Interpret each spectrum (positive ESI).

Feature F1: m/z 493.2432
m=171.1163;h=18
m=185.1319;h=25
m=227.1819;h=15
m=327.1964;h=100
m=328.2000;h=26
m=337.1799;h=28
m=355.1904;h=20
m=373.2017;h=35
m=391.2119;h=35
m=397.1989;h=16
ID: C26H37O9+; most likely C26H36O9 as [M+H]+. No structure assigned. Estimated probability 0.92. Eluted at 4.2 min.
Peak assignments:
  m/z 171.1163 C13H15+
  m/z 185.1319 C14H17+
  m/z 327.1964 C21H27O3+
  m/z 355.1904 C22H27O4+
  m/z 373.2017 C22H29O5+
  m/z 391.2119 C22H31O6+

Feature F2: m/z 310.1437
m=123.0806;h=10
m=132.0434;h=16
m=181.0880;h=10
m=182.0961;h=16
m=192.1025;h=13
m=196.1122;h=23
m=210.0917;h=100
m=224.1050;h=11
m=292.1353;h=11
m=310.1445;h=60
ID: The ion is C19H20NO3+. Estimated probability 0.90. Eluted at 4.1 min.
Peak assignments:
  m/z 181.0880 C13H11N+•
  m/z 182.0961 C13H12N+
  m/z 192.1025 C11H14NO2+
  m/z 196.1122 C14H14N+
  m/z 210.0917 C14H12NO+
  m/z 310.1445 precursor

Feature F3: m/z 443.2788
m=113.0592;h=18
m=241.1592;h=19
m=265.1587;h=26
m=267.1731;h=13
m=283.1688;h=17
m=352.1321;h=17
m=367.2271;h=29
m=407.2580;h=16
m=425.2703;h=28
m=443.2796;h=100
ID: The ion is C27H39O5+. Estimated probability 0.94. Eluted at 4.6 min.
Peak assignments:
  m/z 113.0592 C6H9O2+
  m/z 241.1592 C17H21O+
  m/z 265.1587 C19H21O+
  m/z 283.1688 C19H23O2+
  m/z 367.2271 C24H31O3+
  m/z 407.2580 C27H35O3+
  m/z 425.2703 C27H37O4+
  m/z 443.2796 precursor

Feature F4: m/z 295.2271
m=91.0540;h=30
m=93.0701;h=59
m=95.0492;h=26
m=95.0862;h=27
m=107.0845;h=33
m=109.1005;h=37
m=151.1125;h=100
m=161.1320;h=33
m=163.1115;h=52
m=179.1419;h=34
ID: The ion is C18H31O3+. Estimated probability 1.00. Eluted at 5.2 min.
Peak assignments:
  m/z 91.0540 C7H7+
  m/z 93.0701 C7H9+
  m/z 95.0492 C6H7O+
  m/z 95.0862 C7H11+
  m/z 109.1005 C8H13+
  m/z 151.1125 C10H15O+
  m/z 161.1320 C12H17+
  m/z 163.1115 C11H15O+

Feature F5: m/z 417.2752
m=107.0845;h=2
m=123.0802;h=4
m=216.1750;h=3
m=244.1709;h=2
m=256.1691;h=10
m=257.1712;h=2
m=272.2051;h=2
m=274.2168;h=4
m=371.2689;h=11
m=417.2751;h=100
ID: Best ion formula, uncertain: C24H37N2O4+. Estimated probability 0.80. Eluted at 5.0 min.
Candidates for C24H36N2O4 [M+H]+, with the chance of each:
  CC(=O)C1CCC2C3CCC4=CC(=O)CCC4(C)C3C(NCC(N)C(=O)O)CC12C: 0.06
  CNC(=O)N(C)C(=O)OC1CCC2C3C(C)CC4=CC(=O)CCC4(C)C3CCC12C: 0.06
  CNCC(=O)NCC(=O)OC1CCC2C3CCC4=CC(=O)CCC4(C)C3CCC12C: 0.04
  none of these: 0.84
Peak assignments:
  m/z 216.1750 C15H22N+
  m/z 256.1691 C17H22NO+
  m/z 274.2168 C18H28NO+
  m/z 371.2689 C23H35N2O2+
  m/z 417.2751 precursor

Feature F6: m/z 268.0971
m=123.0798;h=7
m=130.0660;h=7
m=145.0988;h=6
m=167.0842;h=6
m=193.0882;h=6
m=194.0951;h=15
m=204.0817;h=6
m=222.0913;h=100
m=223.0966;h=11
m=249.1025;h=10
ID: C16H14NO3+; most likely C16H13NO3 as [M+H]+. No structure assigned. Estimated probability 0.94. Eluted at 3.9 min.
Peak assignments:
  m/z 130.0660 C9H8N+
  m/z 204.0817 C15H10N+
  m/z 222.0913 C15H12NO+

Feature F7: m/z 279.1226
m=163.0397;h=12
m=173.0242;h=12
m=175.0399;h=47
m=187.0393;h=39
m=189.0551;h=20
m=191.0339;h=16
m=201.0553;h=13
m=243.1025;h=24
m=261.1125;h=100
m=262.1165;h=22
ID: C15H19O5+; most likely C15H18O5 as [M+H]+. No structure assigned. Estimated probability 0.96. Eluted at 4.0 min.
Peak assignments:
  m/z 163.0397 C9H7O3+
  m/z 175.0399 C10H7O3+
  m/z 189.0551 C11H9O3+
  m/z 191.0339 C10H7O4+
  m/z 201.0553 C12H9O3+
  m/z 243.1025 C15H15O3+
  m/z 261.1125 C15H17O4+

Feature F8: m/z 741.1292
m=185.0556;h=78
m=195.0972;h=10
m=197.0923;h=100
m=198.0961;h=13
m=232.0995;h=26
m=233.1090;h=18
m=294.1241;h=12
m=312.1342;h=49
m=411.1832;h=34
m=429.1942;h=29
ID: Tentative: Preussiadin A 130040 (C32H32N6O7S4, [M+H]+), CC(C)C12C(=O)N3C4Nc5ccccc5C4(C45c6ccccc6NC4N4C(=O)C6(CO)N(C)C(=O)C4(C5O)S6=S)C(O)C3(C(=O)N1C)S2=S, or a close isomer. The isomer Leptosin C (CC(C)C12SSC3(C(=O)N1C)C(O)C1(C45c6ccccc6NC4N4C(=O)C6(CO)SSC4(C(=O)N6C)C5O)c4ccccc4NC1N3C2=O) fits about as well. Eluted at 5.0 min.

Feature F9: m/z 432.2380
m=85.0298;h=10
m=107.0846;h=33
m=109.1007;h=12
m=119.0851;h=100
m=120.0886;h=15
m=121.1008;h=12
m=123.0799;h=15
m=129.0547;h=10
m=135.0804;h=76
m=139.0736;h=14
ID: The ion is C24H34NO6+. Estimated probability 0.99. Eluted at 4.6 min.
Peak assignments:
  m/z 107.0846 C8H11+
  m/z 109.1007 C8H13+
  m/z 119.0851 C9H11+
  m/z 121.1008 C9H13+
  m/z 129.0547 C6H9O3+
  m/z 135.0804 C9H11O+

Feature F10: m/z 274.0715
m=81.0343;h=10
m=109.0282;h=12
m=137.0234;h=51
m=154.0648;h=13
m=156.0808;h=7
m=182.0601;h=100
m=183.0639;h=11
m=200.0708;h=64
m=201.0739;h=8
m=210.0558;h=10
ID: C14H12NO5+; most likely C14H11NO5 as [M+H]+. No structure assigned. Estimated probability 0.82. Eluted at 3.7 min.
Peak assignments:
  m/z 81.0343 C5H5O+
  m/z 109.0282 C6H5O2+
  m/z 137.0234 C7H5O3+
  m/z 154.0648 C11H8N+
  m/z 156.0808 C11H10N+
  m/z 182.0601 C12H8NO+
  m/z 200.0708 C12H10NO2+
  m/z 210.0558 C13H8NO2+

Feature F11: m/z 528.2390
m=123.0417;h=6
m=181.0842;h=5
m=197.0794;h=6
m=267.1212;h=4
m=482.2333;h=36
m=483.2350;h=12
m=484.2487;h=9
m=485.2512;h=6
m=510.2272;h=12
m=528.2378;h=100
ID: C25H31FN7O5+ fits the precursor and fragments; [M+H]+ of C25H30FN7O5. Structure not assigned. Eluted at 3.8 min.
Peak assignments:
  m/z 482.2333 C24H29FN7O3+
  m/z 484.2487 C24H31FN7O3+
  m/z 510.2272 C25H29FN7O4+
  m/z 528.2378 precursor

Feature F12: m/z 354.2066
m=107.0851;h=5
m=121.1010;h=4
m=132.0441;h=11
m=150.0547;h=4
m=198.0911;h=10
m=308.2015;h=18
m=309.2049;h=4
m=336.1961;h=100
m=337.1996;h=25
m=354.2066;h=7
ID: The ion is C22H28NO3+. Estimated probability 1.00. Eluted at 5.2 min.
Peak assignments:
  m/z 107.0851 C8H11+
  m/z 132.0441 C8H6NO+
  m/z 150.0547 C8H8NO2+
  m/z 198.0911 C13H12NO+
  m/z 308.2015 C21H26NO+
  m/z 336.1961 C22H26NO2+
  m/z 354.2066 precursor

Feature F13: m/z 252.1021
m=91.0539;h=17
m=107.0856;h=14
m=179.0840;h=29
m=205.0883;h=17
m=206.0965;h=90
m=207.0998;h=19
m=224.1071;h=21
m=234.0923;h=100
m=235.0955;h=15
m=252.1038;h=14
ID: C16H14NO2+; most likely C16H13NO2 as [M+H]+. No structure assigned. Estimated probability 0.90. Eluted at 4.3 min.
Peak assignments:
  m/z 91.0539 C7H7+
  m/z 205.0883 C15H11N+•
  m/z 206.0965 C15H12N+
  m/z 224.1071 C15H14NO+
  m/z 234.0923 C16H12NO+
  m/z 252.1038 precursor

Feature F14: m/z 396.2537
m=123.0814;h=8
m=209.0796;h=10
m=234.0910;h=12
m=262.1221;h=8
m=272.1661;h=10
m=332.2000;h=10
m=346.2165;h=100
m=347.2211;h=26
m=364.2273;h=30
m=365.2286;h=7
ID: C25H34NO3+; most likely C25H33NO3 as [M+H]+. No structure assigned. Estimated probability 0.92. Eluted at 6.0 min.
Peak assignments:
  m/z 332.2000 C23H26NO+
  m/z 346.2165 C24H28NO+
  m/z 364.2273 C24H30NO2+

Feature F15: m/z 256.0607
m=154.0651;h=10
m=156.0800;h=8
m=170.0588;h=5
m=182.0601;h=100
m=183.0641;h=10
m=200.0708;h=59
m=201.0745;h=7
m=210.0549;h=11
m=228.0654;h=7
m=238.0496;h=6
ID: The ion is C14H10NO4+. Estimated probability 1.00. Eluted at 3.7 min.
Peak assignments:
  m/z 154.0651 C11H8N+
  m/z 156.0800 C11H10N+
  m/z 182.0601 C12H8NO+
  m/z 200.0708 C12H10NO2+
  m/z 210.0549 C13H8NO2+
  m/z 228.0654 C13H10NO3+
  m/z 238.0496 C14H8NO3+

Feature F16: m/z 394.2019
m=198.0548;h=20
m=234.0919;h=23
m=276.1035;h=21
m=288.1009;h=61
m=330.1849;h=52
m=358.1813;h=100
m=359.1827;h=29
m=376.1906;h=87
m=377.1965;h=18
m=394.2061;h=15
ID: The ion is C24H28NO4+. Estimated probability 0.94. Eluted at 5.0 min.
Peak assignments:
  m/z 198.0548 C12H8NO2+
  m/z 234.0919 C16H12NO+
  m/z 330.1849 C23H24NO+
  m/z 358.1813 C24H24NO2+
  m/z 376.1906 C24H26NO3+
  m/z 394.2061 precursor

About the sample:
Species: Lophiostoma corticola
MS platform: impact HD
Preparation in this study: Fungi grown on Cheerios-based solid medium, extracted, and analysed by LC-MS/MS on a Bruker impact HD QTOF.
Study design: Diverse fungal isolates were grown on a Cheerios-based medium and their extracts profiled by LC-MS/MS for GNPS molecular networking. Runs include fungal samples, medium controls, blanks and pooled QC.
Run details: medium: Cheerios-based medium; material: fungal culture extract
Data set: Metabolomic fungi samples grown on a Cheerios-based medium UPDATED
